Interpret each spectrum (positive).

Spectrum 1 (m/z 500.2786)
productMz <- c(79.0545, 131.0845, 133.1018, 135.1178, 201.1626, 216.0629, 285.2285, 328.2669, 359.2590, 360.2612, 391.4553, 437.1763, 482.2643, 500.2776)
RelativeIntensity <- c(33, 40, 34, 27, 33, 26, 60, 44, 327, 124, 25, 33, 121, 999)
assignment <- c("C6H7+", NA, "C10H13+", "C10H15+", NA, "C5H15NO6P+", NA, NA, "C23H35O3+", NA, NA, NA, NA, "C25H43NO7P+ precursor")
Interpretation: LPE 20:5, C25H42NO7P, [M+H]+; lysophosphatidylethanolamine by its class-specific fragments. Observed at 6.5 min.

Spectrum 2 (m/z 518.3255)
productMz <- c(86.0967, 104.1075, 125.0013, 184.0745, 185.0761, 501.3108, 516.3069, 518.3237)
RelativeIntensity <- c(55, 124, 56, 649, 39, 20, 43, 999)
assignment <- c("C5H12N+", "C5H14NO+", NA, "C5H15NO4P+", NA, NA, NA, "C26H49NO7P+ precursor")
Interpretation: lysophosphatidylcholine; LPC 18:3; C26H48NO7P; [M+H]+. Double-bond position and branching are not determined. Observed at 6.5 min.

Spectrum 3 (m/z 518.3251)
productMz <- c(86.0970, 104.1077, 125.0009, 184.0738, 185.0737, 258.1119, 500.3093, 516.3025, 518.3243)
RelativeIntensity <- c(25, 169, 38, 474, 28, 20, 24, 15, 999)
assignment <- c("C5H12N+", "C5H14NO+", "C2H6O4P+", "C5H15NO4P+", NA, "C15H16NO3+", NA, NA, "C26H49NO7P+ precursor")
Interpretation: Lipid: LPC 18:3 (C26H48NO7P, [M+H]+). Observed at 6.5 min.

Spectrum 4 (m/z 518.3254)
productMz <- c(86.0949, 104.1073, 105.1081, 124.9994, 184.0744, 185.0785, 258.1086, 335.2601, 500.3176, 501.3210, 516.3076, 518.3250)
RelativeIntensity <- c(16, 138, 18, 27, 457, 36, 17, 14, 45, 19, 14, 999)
assignment <- c(NA, "C5H14NO+", NA, "C2H6O4P+", "C5H15NO4P+", NA, NA, NA, NA, NA, NA, "C26H49NO7P+ precursor")
Interpretation: Level 3: LPC 18:3 | C26H48NO7P | [M+H]+. The chain is known only by its carbons and double bonds. Observed at 6.5 min.

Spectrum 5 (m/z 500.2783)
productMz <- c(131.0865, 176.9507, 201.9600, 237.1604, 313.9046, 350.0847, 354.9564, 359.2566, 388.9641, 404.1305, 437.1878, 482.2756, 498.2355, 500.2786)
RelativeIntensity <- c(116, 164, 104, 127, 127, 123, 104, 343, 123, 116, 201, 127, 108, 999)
assignment <- c("C10H11+", NA, NA, NA, NA, NA, NA, NA, NA, NA, NA, NA, NA, "C25H43NO7P+ precursor")
Interpretation: Fragments are those of a lysophosphatidylethanolamine. Mass fits LPE 20:5, C25H42NO7P, as [M+H]+. The chain is known only by its carbons and double bonds. Observed at 6.5 min.

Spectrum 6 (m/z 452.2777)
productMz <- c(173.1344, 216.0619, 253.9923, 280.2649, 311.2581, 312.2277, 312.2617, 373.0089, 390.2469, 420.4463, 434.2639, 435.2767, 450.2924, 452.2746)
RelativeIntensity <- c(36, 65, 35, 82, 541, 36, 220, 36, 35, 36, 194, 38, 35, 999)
assignment <- c(NA, NA, NA, "C18H34NO+", "C19H35O3+", NA, NA, NA, NA, NA, NA, NA, NA, "C21H43NO7P+ precursor")
Interpretation: Fragments are those of a lysophosphatidylethanolamine. Mass fits LPE 16:1, C21H42NO7P, as [M+H]+. Observed at 6.5 min.

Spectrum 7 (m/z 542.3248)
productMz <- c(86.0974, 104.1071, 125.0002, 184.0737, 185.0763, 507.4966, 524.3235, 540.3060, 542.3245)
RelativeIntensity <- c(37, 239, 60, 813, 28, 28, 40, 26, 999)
assignment <- c("C5H12N+", "C5H14NO+", "C2H6O4P+", "C5H15NO4P+", NA, NA, NA, NA, "C28H49NO7P+ precursor")
Interpretation: [M+H]+ of LPC 20:5, C28H48NO7P (rule-based lipid annotation). Observed at 6.5 min.

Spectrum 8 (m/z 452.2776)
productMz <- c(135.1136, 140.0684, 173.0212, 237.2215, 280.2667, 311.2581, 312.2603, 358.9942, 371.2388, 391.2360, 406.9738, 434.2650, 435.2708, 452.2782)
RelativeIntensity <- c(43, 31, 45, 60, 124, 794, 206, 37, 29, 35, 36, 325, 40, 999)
assignment <- c(NA, NA, "C3H10O6P+", "C16H29O+", NA, "C19H35O3+", NA, NA, NA, NA, NA, "C21H41NO6P+ (H2O lost)", NA, "C21H43NO7P+ precursor")
Interpretation: Lipid: LPE 16:1 (C21H42NO7P, [M+H]+). Observed at 6.6 min.

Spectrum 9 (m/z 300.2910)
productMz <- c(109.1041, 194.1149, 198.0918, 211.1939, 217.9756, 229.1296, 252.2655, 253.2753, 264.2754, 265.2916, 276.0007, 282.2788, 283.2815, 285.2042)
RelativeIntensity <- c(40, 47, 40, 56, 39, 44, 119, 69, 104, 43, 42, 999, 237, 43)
assignment <- c(NA, NA, NA, NA, NA, NA, NA, NA, NA, NA, NA, "C18H36NO+ (H2O lost)", NA, NA)
Interpretation: Ion formula C18H38NO2+; adduct and structure open. Estimated probability 1.00. Observed at 6.6 min.

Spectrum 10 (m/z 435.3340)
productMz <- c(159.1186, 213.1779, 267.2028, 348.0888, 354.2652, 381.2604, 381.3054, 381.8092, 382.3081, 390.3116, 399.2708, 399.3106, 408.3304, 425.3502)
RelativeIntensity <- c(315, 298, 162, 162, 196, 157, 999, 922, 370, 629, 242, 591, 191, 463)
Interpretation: Unknown. Observed at 6.6 min.

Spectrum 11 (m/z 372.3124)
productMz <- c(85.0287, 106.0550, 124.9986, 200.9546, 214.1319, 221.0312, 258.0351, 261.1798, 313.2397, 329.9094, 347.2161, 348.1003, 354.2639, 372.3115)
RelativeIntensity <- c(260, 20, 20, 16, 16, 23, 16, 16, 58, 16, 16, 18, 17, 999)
assignment <- c("C4H5O2+", NA, NA, NA, NA, NA, NA, NA, NA, NA, NA, NA, NA, "C21H42NO4+ precursor")
Interpretation: Ion formula C21H42NO4+; adduct and structure open. Likely class: Fatty Acyls. Estimated probability 0.97. Observed at 6.7 min.

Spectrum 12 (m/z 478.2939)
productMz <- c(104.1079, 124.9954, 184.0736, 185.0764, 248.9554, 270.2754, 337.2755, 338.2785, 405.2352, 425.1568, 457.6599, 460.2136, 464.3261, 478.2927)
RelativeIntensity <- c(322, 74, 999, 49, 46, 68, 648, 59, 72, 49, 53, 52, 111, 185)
assignment <- c("C5H14NO+", NA, "C5H15NO4P+", NA, NA, NA, "C21H37O3+", NA, NA, NA, NA, NA, NA, "C23H45NO7P+ precursor")
Interpretation: Ion formula C23H45NO7P+; adduct and structure open. Likely class: Glycerophospholipids. Estimated probability 0.97. Observed at 6.8 min.

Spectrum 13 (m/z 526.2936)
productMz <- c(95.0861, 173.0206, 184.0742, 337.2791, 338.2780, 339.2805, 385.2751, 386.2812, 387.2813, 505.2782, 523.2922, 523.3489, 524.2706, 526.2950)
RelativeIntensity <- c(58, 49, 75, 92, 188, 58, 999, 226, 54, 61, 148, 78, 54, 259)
assignment <- c("C7H11+", "C3H10O6P+", "C5H15NO4P+", NA, NA, NA, "C25H37O3+", NA, NA, NA, NA, NA, NA, "C27H45NO7P+ precursor")
Interpretation: Ion formula C27H45NO7P+; adduct and structure open. Likely class: Glycerophospholipids. Estimated probability 0.99. Observed at 6.8 min.

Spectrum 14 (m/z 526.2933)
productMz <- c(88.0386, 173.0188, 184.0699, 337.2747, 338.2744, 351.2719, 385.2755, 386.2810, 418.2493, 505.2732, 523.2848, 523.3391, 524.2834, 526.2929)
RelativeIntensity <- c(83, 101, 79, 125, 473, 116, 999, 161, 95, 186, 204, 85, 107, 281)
assignment <- c("C3H6NO2+", NA, NA, "C21H37O3+", NA, NA, "C25H37O3+", NA, "C24H37NO3P+", NA, NA, NA, NA, "C27H45NO7P+ precursor")
Interpretation: Ion formula C27H45NO7P+; adduct and structure open. Likely class: Glycerophospholipids. Estimated probability 1.00. Observed at 6.8 min.

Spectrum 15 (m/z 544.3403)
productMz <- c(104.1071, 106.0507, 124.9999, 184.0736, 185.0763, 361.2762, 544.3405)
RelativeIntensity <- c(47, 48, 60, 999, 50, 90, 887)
assignment <- c("C5H14NO+", "C3H8NO3+", "C2H6O4P+", "C5H15NO4P+", NA, NA, "C28H51NO7P+ precursor")
Interpretation: Lipid: LPC 20:4 (C28H50NO7P, [M+H]+). Double-bond position and branching are not determined. Observed at 6.8 min.

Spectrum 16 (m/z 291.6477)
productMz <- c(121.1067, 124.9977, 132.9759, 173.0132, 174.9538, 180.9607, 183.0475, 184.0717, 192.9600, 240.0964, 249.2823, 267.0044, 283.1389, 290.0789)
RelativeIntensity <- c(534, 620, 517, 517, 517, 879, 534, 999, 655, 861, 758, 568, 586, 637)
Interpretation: No annotation. Observed at 6.8 min.

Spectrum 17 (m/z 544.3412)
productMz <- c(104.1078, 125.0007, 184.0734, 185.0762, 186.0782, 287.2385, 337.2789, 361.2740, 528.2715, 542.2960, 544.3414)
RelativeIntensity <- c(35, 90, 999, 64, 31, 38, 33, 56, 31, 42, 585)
assignment <- c(NA, "C2H6O4P+", "C5H15NO4P+", NA, NA, NA, NA, "C23H37O3+", NA, NA, "C28H51NO7P+ precursor")
Interpretation: Fragments are those of a lysophosphatidylcholine. Mass fits LPC 20:4, C28H50NO7P, as [M+H]+. Double-bond position and branching are not determined. Observed at 6.8 min.

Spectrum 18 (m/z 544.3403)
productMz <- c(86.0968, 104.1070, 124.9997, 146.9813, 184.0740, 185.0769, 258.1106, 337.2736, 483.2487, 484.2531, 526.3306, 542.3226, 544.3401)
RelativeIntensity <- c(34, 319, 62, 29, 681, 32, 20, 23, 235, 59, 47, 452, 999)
assignment <- c("C5H12N+", "C5H14NO+", "C2H6O4P+", NA, "C5H15NO4P+", NA, NA, NA, NA, NA, "C28H49NO6P+ (H2O lost)", NA, "C28H51NO7P+ precursor")
Interpretation: Lipid LPC 20:4 (C28H50NO7P, [M+H]+); chains and positions are not fixed. Estimated probability 0.93. Observed at 6.9 min.

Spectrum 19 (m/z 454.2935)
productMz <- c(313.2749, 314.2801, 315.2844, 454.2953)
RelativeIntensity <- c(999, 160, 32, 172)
assignment <- c("C19H37O3+", NA, NA, "C21H45NO7P+ precursor")
Interpretation: Fragments are those of a lysophosphatidylethanolamine. Mass fits LPE 16:0, C21H44NO7P, as [M+H]+. The spectrum gives chain length, not branching or attachment site. Observed at 7.0 min.

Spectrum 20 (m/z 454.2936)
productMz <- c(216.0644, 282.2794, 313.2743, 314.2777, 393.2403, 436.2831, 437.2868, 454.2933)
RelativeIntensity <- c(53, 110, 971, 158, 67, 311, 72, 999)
assignment <- c("C5H15NO6P+", "C18H36NO+", "C19H37O3+", NA, "C19H38O6P+ (C2H7NO lost)", "C21H43NO6P+ (H2O lost)", NA, "C21H45NO7P+ precursor")
Interpretation: lysophosphatidylethanolamine; LPE 16:0; C21H44NO7P; [M+H]+. Observed at 7.1 min.

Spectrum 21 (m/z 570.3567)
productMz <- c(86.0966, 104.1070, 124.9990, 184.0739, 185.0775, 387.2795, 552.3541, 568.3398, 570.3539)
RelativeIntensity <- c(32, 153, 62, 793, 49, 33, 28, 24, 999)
assignment <- c("C5H12N+", "C5H14NO+", NA, "C5H15NO4P+", NA, NA, NA, NA, "C30H53NO7P+ precursor")
Interpretation: LPC 22:5, C30H52NO7P, [M+H]+; lysophosphatidylcholine by its class-specific fragments. Double-bond position and branching are not determined. Observed at 7.2 min.

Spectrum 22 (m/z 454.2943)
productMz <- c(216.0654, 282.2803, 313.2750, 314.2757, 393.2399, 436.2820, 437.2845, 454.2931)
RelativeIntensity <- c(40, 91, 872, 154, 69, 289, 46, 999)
assignment <- c(NA, "C18H36NO+", "C19H37O3+", NA, "C19H38O6P+ (C2H7NO lost)", "C21H43NO6P+ (H2O lost)", NA, "C21H45NO7P+ precursor")
Interpretation: Lipid: LPE 16:0 (C21H44NO7P, [M+H]+). Branching and the place of the chain on the backbone are not determined. Observed at 7.2 min.

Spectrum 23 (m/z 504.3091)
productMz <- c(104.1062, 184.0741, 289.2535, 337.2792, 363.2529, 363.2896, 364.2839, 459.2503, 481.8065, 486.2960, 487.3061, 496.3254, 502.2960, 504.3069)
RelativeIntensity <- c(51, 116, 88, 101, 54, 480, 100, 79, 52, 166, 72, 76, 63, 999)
assignment <- c("C5H14NO+", "C5H15NO4P+", "C20H33O+", NA, "C22H35O4+", "C23H39O3+", "C22H38NO3+", "C23H40O7P+ (C2H7N lost)", NA, NA, "C25H46NO6P+•", NA, NA, "C25H47NO7P+ precursor")
Interpretation: Ion formula C25H47NO7P+; adduct and structure open. Likely class: Glycerophospholipids. Estimated probability 0.98. Observed at 7.2 min.

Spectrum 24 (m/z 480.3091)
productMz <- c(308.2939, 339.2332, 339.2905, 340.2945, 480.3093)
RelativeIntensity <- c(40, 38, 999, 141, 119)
assignment <- c("C20H38NO+", NA, "C21H39O3+", NA, "C23H47NO7P+ precursor")
Interpretation: Lipid: LPE 18:1 (C23H46NO7P, [M+H]+). Observed at 7.2 min.

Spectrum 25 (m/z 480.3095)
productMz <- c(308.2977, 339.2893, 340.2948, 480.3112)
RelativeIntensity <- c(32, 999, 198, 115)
assignment <- c(NA, "C21H39O3+", NA, NA)
Interpretation: LPE 18:1, C23H46NO7P, [M+H]+; lysophosphatidylethanolamine by its class-specific fragments. Observed at 7.2 min.

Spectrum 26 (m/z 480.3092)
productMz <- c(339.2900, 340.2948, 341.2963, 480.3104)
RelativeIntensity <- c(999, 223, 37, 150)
assignment <- c("C21H39O3+", NA, NA, "C23H47NO7P+ precursor")
Interpretation: Lipid: LPE 18:1 (C23H46NO7P, [M+H]+). Double-bond position and branching are not determined. Observed at 7.2 min.

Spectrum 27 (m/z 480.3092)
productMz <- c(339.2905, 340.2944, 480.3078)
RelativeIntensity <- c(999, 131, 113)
assignment <- c("C21H39O3+", NA, "C23H47NO7P+ precursor")
Interpretation: [M+H]+ of LPE 18:1, C23H46NO7P (rule-based lipid annotation). Observed at 7.3 min.

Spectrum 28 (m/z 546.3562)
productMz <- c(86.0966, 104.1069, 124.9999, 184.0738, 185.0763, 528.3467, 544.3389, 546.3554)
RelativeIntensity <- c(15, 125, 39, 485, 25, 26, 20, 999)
assignment <- c(NA, "C5H14NO+", "C2H6O4P+", "C5H15NO4P+", NA, "C28H51NO6P+ (H2O lost)", NA, "C28H53NO7P+ precursor")
Interpretation: LPC 20:3, C28H52NO7P, [M+H]+; lysophosphatidylcholine by its class-specific fragments. Observed at 7.3 min.

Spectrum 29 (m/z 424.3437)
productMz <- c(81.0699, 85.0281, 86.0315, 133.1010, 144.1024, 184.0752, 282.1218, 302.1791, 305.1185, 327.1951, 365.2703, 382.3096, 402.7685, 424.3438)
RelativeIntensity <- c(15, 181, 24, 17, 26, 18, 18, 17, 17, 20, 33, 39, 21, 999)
assignment <- c("C6H9+", "C4H5O2+", NA, "C10H13+", "C7H14NO2+", NA, NA, NA, NA, NA, "C22H37O4+ (C3H9N lost)", NA, NA, "C25H46NO4+ precursor")
Interpretation: Fragments are those of a acylcarnitine. Mass fits CAR 18:2, C25H45NO4, as [M+H]+. Observed at 7.3 min.

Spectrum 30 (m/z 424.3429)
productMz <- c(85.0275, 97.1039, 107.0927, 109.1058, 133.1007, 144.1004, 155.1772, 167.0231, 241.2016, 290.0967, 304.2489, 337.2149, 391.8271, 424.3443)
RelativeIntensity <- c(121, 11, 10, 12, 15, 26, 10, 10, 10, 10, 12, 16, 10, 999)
assignment <- c("C4H5O2+", NA, NA, NA, "C10H13+", NA, NA, NA, NA, NA, "C16H34NO4+", NA, NA, "C25H46NO4+ precursor")
Interpretation: Ion formula C25H46NO4+; adduct and structure open. Likely class: Fatty Acyls. Estimated probability 0.98. Observed at 7.3 min.

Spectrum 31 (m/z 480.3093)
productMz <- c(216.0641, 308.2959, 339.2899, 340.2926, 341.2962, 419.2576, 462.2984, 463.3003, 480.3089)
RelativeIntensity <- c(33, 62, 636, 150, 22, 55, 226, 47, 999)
assignment <- c("C5H15NO6P+", "C20H38NO+", "C21H39O3+", NA, NA, "C21H40O6P+ (C2H7NO lost)", "C23H45NO6P+ (H2O lost)", NA, "C23H47NO7P+ precursor")
Interpretation: LPE 18:1, C23H46NO7P, [M+H]+; lysophosphatidylethanolamine by its class-specific fragments. The chain is known only by its carbons and double bonds. Observed at 7.4 min.

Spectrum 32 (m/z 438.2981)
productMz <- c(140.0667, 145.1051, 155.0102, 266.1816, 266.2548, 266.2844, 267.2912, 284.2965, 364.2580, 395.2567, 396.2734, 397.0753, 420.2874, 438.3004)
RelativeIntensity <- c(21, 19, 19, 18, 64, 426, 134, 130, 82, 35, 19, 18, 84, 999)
assignment <- c(NA, NA, "C3H8O5P+", NA, NA, "C18H36N+", NA, "C18H38NO+", NA, "C19H40O6P+ (C2H5N lost)", NA, NA, "C21H43NO5P+ (H2O lost)", "C21H45NO6P+ precursor")
Interpretation: Likely formula C21H44NO6P ([M+H]+, ion C21H45NO6P+). Likely class: Glycerophospholipids. Estimated probability 0.92. Observed at 7.4 min.

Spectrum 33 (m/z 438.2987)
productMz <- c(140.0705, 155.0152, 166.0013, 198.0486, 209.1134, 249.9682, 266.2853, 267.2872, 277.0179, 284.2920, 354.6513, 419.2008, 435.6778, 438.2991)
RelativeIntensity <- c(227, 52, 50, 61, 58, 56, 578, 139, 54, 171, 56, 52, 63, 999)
assignment <- c("C7H10NO2+", NA, NA, NA, NA, NA, "C18H36N+", NA, NA, NA, NA, NA, NA, "C21H45NO6P+ precursor")
Interpretation: Ion formula C21H45NO6P+; adduct and structure open. Estimated probability 0.92. Observed at 7.4 min.

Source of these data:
Source: Mus musculus
Instrument: Bruker impact HD (Q-TOF)
Preparation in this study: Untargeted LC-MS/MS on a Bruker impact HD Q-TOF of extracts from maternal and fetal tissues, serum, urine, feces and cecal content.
Time: embryonic day 17.5
Material: maternal small intestine
Dataset: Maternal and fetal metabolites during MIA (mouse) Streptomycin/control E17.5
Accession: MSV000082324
